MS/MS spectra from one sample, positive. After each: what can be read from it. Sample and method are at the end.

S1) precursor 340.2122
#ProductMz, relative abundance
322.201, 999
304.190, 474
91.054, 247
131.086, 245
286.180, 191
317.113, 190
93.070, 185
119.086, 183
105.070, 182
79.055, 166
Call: The ion is C18H30NO5+. RT 6.2 min.
Assigned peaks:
- 79.055 C6H7+
- 91.054 C7H7+
- 93.070 C7H9+
- 105.070 C8H9+
- 119.086 C9H11+
- 131.086 C10H11+
- 286.180 C18H24NO2+
- 304.190 C18H26NO3+
- 322.201 C18H28NO4+

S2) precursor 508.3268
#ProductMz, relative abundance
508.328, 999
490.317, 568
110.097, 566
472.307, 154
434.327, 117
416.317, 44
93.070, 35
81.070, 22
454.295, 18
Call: The ion is C28H46NO7+. RT 6.3 min.
Assigned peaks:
- 93.070 C7H9+
- 110.097 C7H12N+
- 416.317 C26H42NO3+
- 434.327 C26H44NO4+
- 472.307 C28H42NO5+
- 490.317 C28H44NO6+
- 508.328 precursor

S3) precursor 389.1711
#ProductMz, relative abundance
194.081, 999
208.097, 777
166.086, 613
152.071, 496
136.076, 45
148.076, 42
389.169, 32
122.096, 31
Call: C20H25N2O6+; most likely C20H24N2O6 as [M+H]+. No structure assigned. RT 6.4 min.
Candidates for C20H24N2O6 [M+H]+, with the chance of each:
- COC(=O)CCc1c(Cc2[nH]c(C=O)c(C)c2CCC(=O)O)[nH]c(C=O)c1C (0.45)
- none of these (0.55)
Assigned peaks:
- 136.076 C8H10NO+
- 148.076 C9H10NO+
- 152.071 C8H10NO2+
- 166.086 C9H12NO2+
- 194.081 C10H12NO3+
- 208.097 C11H14NO3+
- 389.169 precursor

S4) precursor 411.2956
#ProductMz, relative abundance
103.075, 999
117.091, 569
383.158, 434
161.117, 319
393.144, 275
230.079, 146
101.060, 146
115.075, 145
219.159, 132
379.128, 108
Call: C20H43O8+; most likely C20H42O8 as [M+H]+. No structure assigned. RT 6.4 min.
Candidates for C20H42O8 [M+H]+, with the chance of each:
- CC(O)COC(C)COC(C)COC(C)COC(C)COC(C)COCCO (in silico) (0.06)
- CC(CO)OCC(C)OCC(C)OCC(C)OCC(C)OCC(C)OCCO (in silico) (0.05)
- CCOCC(O)COC(C)COC(C)COC(C)COC(C)COC(C)CO (0.03)
- none of these (0.86)
Assigned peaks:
- 101.060 C5H9O2+
- 103.075 C5H11O2+
- 115.075 C6H11O2+
- 117.091 C6H13O2+
- 161.117 C8H17O3+
- 219.159 C11H23O4+

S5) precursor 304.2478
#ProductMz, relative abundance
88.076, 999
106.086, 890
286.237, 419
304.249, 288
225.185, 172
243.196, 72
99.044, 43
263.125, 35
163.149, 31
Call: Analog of 3-hydroxylauroyl GABA (CCCCCCCCCC(O)CC(=O)NCCCC(=O)O); mass difference +2.0157, +H2. So [M+H]+ of C16H33NO4. Reads as two more hydrogens (a reduced form). The formula is firmer than the structure. RT 6.4 min.
Assigned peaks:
- 88.076 C4H10NO+
- 106.086 C4H12NO2+
- 163.149 C12H19+
- 286.237 C16H32NO3+
- 304.249 precursor

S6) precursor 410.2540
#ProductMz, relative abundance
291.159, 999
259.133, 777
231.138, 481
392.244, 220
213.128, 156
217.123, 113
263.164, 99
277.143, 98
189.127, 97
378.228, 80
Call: The ion is C22H36NO6+. Class: Prenol lipids. RT 6.4 min.
Assigned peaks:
- 189.127 C13H17O+
- 213.128 C15H17O+
- 217.123 C14H17O2+
- 231.138 C15H19O2+
- 263.164 C16H23O3+
- 277.143 C16H21O4+
- 291.159 C17H23O4+
- 378.228 C21H32NO5+
- 392.244 C22H34NO5+

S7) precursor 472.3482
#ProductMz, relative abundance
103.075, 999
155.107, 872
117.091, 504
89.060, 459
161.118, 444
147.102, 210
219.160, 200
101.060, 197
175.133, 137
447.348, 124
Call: C22H50NO9+; most likely C22H46O9 as [M+NH4]+. No structure assigned. Class: Organooxygen compounds. RT 6.4 min.
Assigned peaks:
- 89.060 C4H9O2+
- 101.060 C5H9O2+
- 103.075 C5H11O2+
- 117.091 C6H13O2+
- 147.102 C7H15O3+
- 155.107 C9H15O2+
- 161.118 C8H17O3+
- 175.133 C9H19O3+
- 219.160 C11H23O4+

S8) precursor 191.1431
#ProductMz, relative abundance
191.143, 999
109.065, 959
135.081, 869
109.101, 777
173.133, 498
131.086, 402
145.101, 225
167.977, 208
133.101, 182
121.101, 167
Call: The ion is C13H19O+. RT 6.4 min.
Assigned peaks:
- 109.065 C7H9O+
- 109.101 C8H13+
- 121.101 C9H13+
- 131.086 C10H11+
- 133.101 C10H13+
- 135.081 C9H11O+
- 145.101 C11H13+
- 173.133 C13H17+
- 191.143 precursor

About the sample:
Organism or sample type: Pseudo-nitzschia hasleana
Acquired on: Q-Exactive
Extract: filtered (DOM)
Material: culture dissolved organic matter
Dataset: Pseudonitzschia Metabolomes
